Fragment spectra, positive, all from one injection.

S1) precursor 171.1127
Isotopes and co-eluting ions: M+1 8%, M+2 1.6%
61.0066: 1%
72.0452: 8% "C3H6NO+ (C5H9NO lost)"
83.0862: 2% "C6H11+ (C2H4N2O2 lost)"
89.0715: 15% "C3H9N2O+ (C5H6O lost)"
94.9734: 1%
108.0816: 1%
114.0917: 3% "C6H12NO+ (C2H3NO lost)"
125.1075: 34% "C7H13N2+ (CH2O2 lost)"
126.0915: 2% "C7H12NO+ (CH3NO lost)"
131.1655: 1%
142.0864: 2% "C7H12NO2+ (CH3N lost)"
153.1027: 2% "C8H13N2O+ (H2O lost)"
154.0863: 4% "C8H12NO2+ (NH3 lost)"
171.1128: 100% "C8H15N2O2+ (precursor)"
-> Ion formula C8H15N2O2+; adduct and structure open. Confidence 0.99. Elutes at 19.8 min. CE 35.
Ranked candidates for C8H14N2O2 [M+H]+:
  1,5-diazecane-2,6-dione, O=C1CCCCNC(=O)CCN1 (10%)
  not listed (90%)

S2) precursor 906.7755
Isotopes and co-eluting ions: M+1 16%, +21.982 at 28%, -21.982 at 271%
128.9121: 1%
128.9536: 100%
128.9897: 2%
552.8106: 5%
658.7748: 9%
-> No annotation. Elutes at 18.3 min. CE 35.

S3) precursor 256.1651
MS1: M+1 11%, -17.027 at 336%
51.9812: 3%
73.0857: 3%
89.0603: 11%
133.0862: 5%
193.1336: 100% "C11H17N2O+ (CH5NO2 lost)"
212.0330: 6%
212.1284: 7% "C11H18NO3+ (CH4N2 lost)"
221.1081: 3%
221.1292: 10% "C12H17N2O2+ (H2O + NH3 lost)"
239.1389: 75% "C12H19N2O3+ (NH3 lost)"
-> Likely formula C12H18N2O3 ([M+NH4]+, ion C12H22N3O3+). Confidence 0.94. Elutes at 19.8 min. CE 35.

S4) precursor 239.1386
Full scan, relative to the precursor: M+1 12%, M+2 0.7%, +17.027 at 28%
56.0505: 4% "C3H6N+ (C9H13NO3 lost)"
89.0605: 2%
101.0494: 1%
110.0610: 2%
121.9336: 1%
136.1125: 2%
148.1129: 6% "C10H14N+ (C2H5NO3 lost)"
164.1081: 6% "C10H14NO+ (C2H5NO2 lost)"
165.1387: 11% "C10H17N2+ (C2H2O3 lost)"
166.1238: 6% "C10H16NO+ (C2H3NO2 lost)"
176.1072: 11% "C11H14NO+ (CH5NO2 lost)"
193.1088: 2%
193.1337: 100% "C11H17N2O+ (CH2O2 lost)"
194.1187: 6% "C11H16NO2+ (CH3NO lost)"
199.1933: 1%
212.1281: 23% "C11H18NO3+ (HCN lost)"
221.1284: 13% "C12H17N2O2+ (H2O lost)"
239.1391: 33% "C12H19N2O3+ (precursor)"
-> Ion formula C12H19N2O3+; adduct and structure open. Class: Carboxylic acids and derivatives. Confidence 0.98. Elutes at 17.3 min. CE 35.
Ranked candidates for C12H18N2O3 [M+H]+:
  O=C(O)C1C2CNCC(C2)C2CCCC(=O)N21 (4%)
  2-amino-6-(2-formyl-5-methylpyrrol-1-yl)hexanoic acid, Cc1ccc(C=O)n1CCCCC(N)C(=O)O (in silico) (4%)
  O=C(O)C1CC2(CN1)CC1(CCCC1)NC2=O (3%)
  not listed (89%)

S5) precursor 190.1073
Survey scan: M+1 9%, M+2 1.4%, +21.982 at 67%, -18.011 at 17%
90.0554: 4% "C3H8NO2+ (C5H8O2 lost)"
98.0606: 30% "C5H8NO+ (C3H8O3 lost)"
116.0710: 100% "C5H10NO2+ (C3H6O2 lost)"
126.0992: 5%
149.0235: 15%
162.0557: 8%
173.0806: 4% "C8H13O4+ (NH3 lost)"
190.1078: 19% "C8H16NO4+ (precursor)"
-> Ion formula C8H16NO4+; adduct and structure open. Class: Carboxylic acids and derivatives. Confidence 1.00. Elutes at 17.0 min. CE 35.

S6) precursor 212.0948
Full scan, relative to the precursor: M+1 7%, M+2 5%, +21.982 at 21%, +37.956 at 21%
58.0660: 1% "C3H8N+ (C4H10O4S lost)"
72.0815: 2% "C4H10N+ (C3H8O4S lost)"
90.0919: 6% "C4H12NO+ (C3H6O3S lost)"
123.0112: 5% "C3H7O3S+ (C4H11NO lost)"
128.9537: 5%
141.0216: 1% "C3H9O4S+ (C4H9N lost)"
168.0689: 3% "C5H14NO3S+ (C2H4O lost)"
212.0951: 100% "C7H18NO4S+ (precursor)"
-> Ion formula C7H18NO4S+; adduct and structure open. Class: Organic sulfonic acids and derivatives. Confidence 1.00. Elutes at 18.8 min. CE 35.
Ranked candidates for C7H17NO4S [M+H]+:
  C[N+](C)(CCO)CCCS(=O)(=O)[O-] (30%)
  not listed (70%)

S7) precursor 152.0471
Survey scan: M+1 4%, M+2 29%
58.0658: 4% "C3H8N+ (C3H3KO lost)"
59.0738: 11%
73.0348: 4%
84.9683: 4%
152.0473: 100% "C6H11KNO+ (precursor)"
-> Ion formula C6H11KNO+; adduct and structure open. This ion alone may not settle the call. Confidence 0.91. Elutes at 19.3 min. CE 35.

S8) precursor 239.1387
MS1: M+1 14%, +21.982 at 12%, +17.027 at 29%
56.0503: 5% "C3H6N+ (C9H13NO3 lost)"
70.0277: 2%
89.0606: 3%
110.0606: 3%
148.1128: 7% "C10H14N+ (C2H5NO3 lost)"
160.1542: 2%
164.1075: 6% "C10H14NO+ (C2H5NO2 lost)"
165.1390: 9% "C10H17N2+ (C2H2O3 lost)"
166.1236: 7% "C10H16NO+ (C2H3NO2 lost)"
176.1074: 15% "C11H14NO+ (CH5NO2 lost)"
184.1331: 3%
193.1336: 100% "C11H17N2O+ (CH2O2 lost)"
194.1187: 5% "C11H16NO2+ (CH3NO lost)"
212.1279: 21% "C11H18NO3+ (HCN lost)"
221.1284: 12% "C12H17N2O2+ (H2O lost)"
239.1393: 34% "C12H19N2O3+ (precursor)"
-> Ion formula C12H19N2O3+; adduct and structure open. Confidence 0.98. Elutes at 17.7 min. CE 35.
Ranked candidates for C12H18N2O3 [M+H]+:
  O=C(O)C1C2CNCC(C2)C2CCCC(=O)N21 (4%)
  2-amino-6-(2-formyl-5-methylpyrrol-1-yl)hexanoic acid, Cc1ccc(C=O)n1CCCCC(N)C(=O)O (in silico) (4%)
  O=C(O)C1CC2(CN1)CC1(CCCC1)NC2=O (3%)
  not listed (89%)

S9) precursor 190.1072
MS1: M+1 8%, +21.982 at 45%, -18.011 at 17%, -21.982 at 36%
61.0093: 5%
61.9429: 5%
98.0606: 19% "C5H8NO+ (C3H8O3 lost)"
116.0709: 100% "C5H10NO2+ (C3H6O2 lost)"
127.0761: 7% "C7H11O2+ (CH5NO2 lost)"
149.0236: 17%
190.1086: 14% "C8H16NO4+ (precursor)"
-> Ion formula C8H16NO4+; adduct and structure open. Class: Carboxylic acids and derivatives. Confidence 1.00. Elutes at 19.4 min. CE 35.

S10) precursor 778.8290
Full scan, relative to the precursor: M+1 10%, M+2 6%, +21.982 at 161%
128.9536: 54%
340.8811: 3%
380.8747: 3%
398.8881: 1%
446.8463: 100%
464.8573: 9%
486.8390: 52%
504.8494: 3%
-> Unknown. Elutes at 18.1 min. CE 35.

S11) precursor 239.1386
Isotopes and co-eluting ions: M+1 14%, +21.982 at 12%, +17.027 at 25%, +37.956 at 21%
110.0604: 4% "C6H8NO+ (C6H11NO2 lost)"
123.9433: 3%
148.1124: 8% "C10H14N+ (C2H5NO3 lost)"
164.1076: 7% "C10H14NO+ (C2H5NO2 lost)"
165.1392: 10% "C10H17N2+ (C2H2O3 lost)"
166.1234: 5% "C10H16NO+ (C2H3NO2 lost)"
176.1077: 11% "C11H14NO+ (CH5NO2 lost)"
176.8756: 4%
193.1336: 100% "C11H17N2O+ (CH2O2 lost)"
194.1174: 4% "C11H16NO2+ (CH3NO lost)"
212.1283: 22% "C11H18NO3+ (HCN lost)"
221.1275: 14% "C12H17N2O2+ (H2O lost)"
239.1391: 31% "C12H19N2O3+ (precursor)"
-> Ion formula C12H19N2O3+; adduct and structure open. Class: Carboxylic acids and derivatives. Confidence 0.98. Elutes at 19.2 min. CE 35.
Ranked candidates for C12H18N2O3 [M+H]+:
  O=C(O)C1C2CNCC(C2)C2CCCC(=O)N21 (4%)
  2-amino-6-(2-formyl-5-methylpyrrol-1-yl)hexanoic acid, Cc1ccc(C=O)n1CCCCC(N)C(=O)O (in silico) (4%)
  O=C(O)C1CC2(CN1)CC1(CCCC1)NC2=O (3%)
  not listed (89%)

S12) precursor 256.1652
89.0603: 11%
133.0865: 4%
165.1387: 5% "C10H17N2+ (C2H5NO3 lost)"
166.9758: 7%
193.1336: 100% "C11H17N2O+ (CH5NO2 lost)"
212.0325: 22%
212.1287: 11% "C11H18NO3+ (CH4N2 lost)"
221.1290: 8% "C12H17N2O2+ (H2O + NH3 lost)"
239.1391: 75% "C12H19N2O3+ (NH3 lost)"
-> Likely formula C12H18N2O3 ([M+NH4]+, ion C12H22N3O3+). Confidence 0.94. Elutes at 17.4 min. CE 35.

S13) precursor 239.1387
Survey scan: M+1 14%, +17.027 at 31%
56.0503: 3%
62.9628: 1%
89.0601: 2%
128.0701: 2%
133.1013: 2%
140.0560: 1%
144.0195: 2%
148.1123: 6% "C10H14N+ (C2H5NO3 lost)"
148.8653: 1%
150.1281: 1%
164.1075: 6% "C10H14NO+ (C2H5NO2 lost)"
165.1385: 11% "C10H17N2+ (C2H2O3 lost)"
166.1228: 6% "C10H16NO+ (C2H3NO2 lost)"
170.0822: 2%
176.1071: 11% "C11H14NO+ (CH5NO2 lost)"
184.1334: 2%
193.1081: 2%
193.1337: 100% "C11H17N2O+ (CH2O2 lost)"
194.1183: 5% "C11H16NO2+ (CH3NO lost)"
212.1284: 24% "C11H18NO3+ (HCN lost)"
221.1288: 11% "C12H17N2O2+ (H2O lost)"
239.1393: 30% "C12H19N2O3+ (precursor)"
-> Ion formula C12H19N2O3+; adduct and structure open. Class: Carboxylic acids and derivatives. Confidence 0.98. Elutes at 16.8 min. CE 35.
Ranked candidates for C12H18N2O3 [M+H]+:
  O=C(O)C1C2CNCC(C2)C2CCCC(=O)N21 (4%)
  2-amino-6-(2-formyl-5-methylpyrrol-1-yl)hexanoic acid, Cc1ccc(C=O)n1CCCCC(N)C(=O)O (in silico) (4%)
  O=C(O)C1CC2(CN1)CC1(CCCC1)NC2=O (3%)
  not listed (89%)

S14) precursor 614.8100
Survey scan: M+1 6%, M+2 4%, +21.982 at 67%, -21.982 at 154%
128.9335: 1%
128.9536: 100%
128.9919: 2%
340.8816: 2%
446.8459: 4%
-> No confident match or formula. Elutes at 18.3 min. CE 35.

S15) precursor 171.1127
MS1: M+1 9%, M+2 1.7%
72.0451: 8% "C3H6NO+ (C5H9NO lost)"
83.0862: 2% "C6H11+ (C2H4N2O2 lost)"
89.0715: 13% "C3H9N2O+ (C5H6O lost)"
108.0811: 2% "C7H10N+ (CH5NO2 lost)"
114.0916: 3% "C6H12NO+ (C2H3NO lost)"
125.1075: 30% "C7H13N2+ (CH2O2 lost)"
126.0916: 5% "C7H12NO+ (CH3NO lost)"
142.0866: 4% "C7H12NO2+ (CH3N lost)"
153.1023: 2% "C8H13N2O+ (H2O lost)"
154.0861: 5% "C8H12NO2+ (NH3 lost)"
171.1128: 100% "C8H15N2O2+ (precursor)"
-> Ion formula C8H15N2O2+; adduct and structure open. Confidence 0.99. Elutes at 17.2 min. CE 35.
Ranked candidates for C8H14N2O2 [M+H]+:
  1,5-diazecane-2,6-dione, O=C1CCCCNC(=O)CCN1 (10%)
  not listed (90%)

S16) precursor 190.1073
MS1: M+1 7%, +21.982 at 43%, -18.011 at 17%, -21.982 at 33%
63.9038: 5%
98.0605: 30% "C5H8NO+ (C3H8O3 lost)"
116.0709: 100% "C5H10NO2+ (C3H6O2 lost)"
127.0754: 6% "C7H11O2+ (CH5NO2 lost)"
149.0239: 9%
162.0561: 8%
190.1084: 22% "C8H16NO4+ (precursor)"
-> Ion formula C8H16NO4+; adduct and structure open. Class: Carboxylic acids and derivatives. Confidence 1.00. Elutes at 19.8 min. CE 35.

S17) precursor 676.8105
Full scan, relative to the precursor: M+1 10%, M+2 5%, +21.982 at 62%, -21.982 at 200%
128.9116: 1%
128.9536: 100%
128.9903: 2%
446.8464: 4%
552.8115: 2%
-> Unassigned. Elutes at 18.3 min. CE 35.

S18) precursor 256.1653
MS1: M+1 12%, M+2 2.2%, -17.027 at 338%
89.0604: 9%
102.9273: 3%
113.0327: 3%
133.0865: 3%
164.1072: 4%
166.9752: 8%
176.1075: 4%
193.1337: 100% "C11H17N2O+ (CH5NO2 lost)"
212.0326: 14%
212.1278: 6% "C11H18NO3+ (CH4N2 lost)"
221.1299: 9% "C12H17N2O2+ (H2O + NH3 lost)"
239.1391: 60% "C12H19N2O3+ (NH3 lost)"
-> Likely formula C12H18N2O3 ([M+NH4]+, ion C12H22N3O3+). Confidence 0.93. Elutes at 17.0 min. CE 35.

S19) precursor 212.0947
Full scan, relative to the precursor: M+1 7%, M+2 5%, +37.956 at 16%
58.0660: 1% "C3H8N+ (C4H10O4S lost)"
72.0814: 2% "C4H10N+ (C3H8O4S lost)"
90.0919: 8% "C4H12NO+ (C3H6O3S lost)"
123.0112: 5% "C3H7O3S+ (C4H11NO lost)"
168.0689: 4% "C5H14NO3S+ (C2H4O lost)"
212.0950: 100% "C7H18NO4S+ (precursor)"
-> Ion formula C7H18NO4S+; adduct and structure open. Class: Organic sulfonic acids and derivatives. Confidence 1.00. Elutes at 19.5 min. CE 35.

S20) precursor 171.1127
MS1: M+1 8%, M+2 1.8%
72.0451: 8% "C3H6NO+ (C5H9NO lost)"
83.0862: 2% "C6H11+ (C2H4N2O2 lost)"
89.0715: 12% "C3H9N2O+ (C5H6O lost)"
108.0810: 2% "C7H10N+ (CH5NO2 lost)"
111.0438: 1%
114.0915: 2% "C6H12NO+ (C2H3NO lost)"
125.1075: 31% "C7H13N2+ (CH2O2 lost)"
126.0913: 2% "C7H12NO+ (CH3NO lost)"
130.9581: 1%
142.0862: 3% "C7H12NO2+ (CH3N lost)"
153.1020: 2% "C8H13N2O+ (H2O lost)"
154.0860: 3% "C8H12NO2+ (NH3 lost)"
171.1128: 100% "C8H15N2O2+ (precursor)"
-> Ion formula C8H15N2O2+; adduct and structure open. Confidence 0.99. Elutes at 17.6 min. CE 35.
Ranked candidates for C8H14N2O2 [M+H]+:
  1,5-diazecane-2,6-dione, O=C1CCCCNC(=O)CCN1 (10%)
  not listed (90%)

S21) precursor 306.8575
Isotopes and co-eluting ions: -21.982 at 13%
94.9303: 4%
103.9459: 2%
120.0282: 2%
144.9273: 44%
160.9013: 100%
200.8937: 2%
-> Not annotated. Elutes at 19.3 min. CE 35.

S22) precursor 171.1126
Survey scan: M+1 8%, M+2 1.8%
65.0916: 1%
72.0451: 8% "C3H6NO+ (C5H9NO lost)"
79.0010: 1%
83.0860: 3% "C6H11+ (C2H4N2O2 lost)"
89.0714: 13% "C3H9N2O+ (C5H6O lost)"
108.0810: 1% "C7H10N+ (CH5NO2 lost)"
114.0918: 1% "C6H12NO+ (C2H3NO lost)"
125.1075: 30% "C7H13N2+ (CH2O2 lost)"
126.0915: 2% "C7H12NO+ (CH3NO lost)"
142.0863: 2% "C7H12NO2+ (CH3N lost)"
154.0863: 3% "C8H12NO2+ (NH3 lost)"
171.1127: 100% "C8H15N2O2+ (precursor)"
-> Ion formula C8H15N2O2+; adduct and structure open. Confidence 0.99. Elutes at 19.4 min. CE 35.
Ranked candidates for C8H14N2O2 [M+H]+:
  1,5-diazecane-2,6-dione, O=C1CCCCNC(=O)CCN1 (10%)
  not listed (90%)

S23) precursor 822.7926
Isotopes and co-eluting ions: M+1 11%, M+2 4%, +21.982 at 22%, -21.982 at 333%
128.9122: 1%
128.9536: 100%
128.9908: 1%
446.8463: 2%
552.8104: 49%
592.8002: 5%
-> Unassigned. Elutes at 18.5 min. CE 35.

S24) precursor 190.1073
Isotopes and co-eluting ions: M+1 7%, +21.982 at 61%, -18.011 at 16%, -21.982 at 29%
79.0797: 4%
98.0607: 27% "C5H8NO+ (C3H8O3 lost)"
116.0709: 100% "C5H10NO2+ (C3H6O2 lost)"
127.0757: 6% "C7H11O2+ (CH5NO2 lost)"
149.0240: 7%
162.0551: 10%
190.1082: 23% "C8H16NO4+ (precursor)"
-> Ion formula C8H16NO4+; adduct and structure open. Class: Carboxylic acids and derivatives. Confidence 1.00. Elutes at 17.4 min. CE 35.

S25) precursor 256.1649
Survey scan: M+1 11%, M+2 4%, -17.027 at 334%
89.0604: 18%
133.0862: 11%
165.1395: 8% "C10H17N2+ (C2H5NO3 lost)"
183.0166: 4%
193.1336: 100% "C11H17N2O+ (CH5NO2 lost)"
196.0222: 4%
212.0334: 5%
212.1287: 10% "C11H18NO3+ (CH4N2 lost)"
239.1388: 81% "C12H19N2O3+ (NH3 lost)"
-> Likely formula C12H18N2O3 ([M+NH4]+, ion C12H22N3O3+). Confidence 0.93. Elutes at 19.4 min. CE 35.

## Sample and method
Species: Mus musculus
Instrument: Thermo Q Exactive Orbitrap
Genotype: Akita diabetic dam
Time: embryonic day 10
Health: diabetic pregnancy (hyperglycemic)
Treatment: 13C-glucose infusion of dam for 3 hours
Material: fetal heart
This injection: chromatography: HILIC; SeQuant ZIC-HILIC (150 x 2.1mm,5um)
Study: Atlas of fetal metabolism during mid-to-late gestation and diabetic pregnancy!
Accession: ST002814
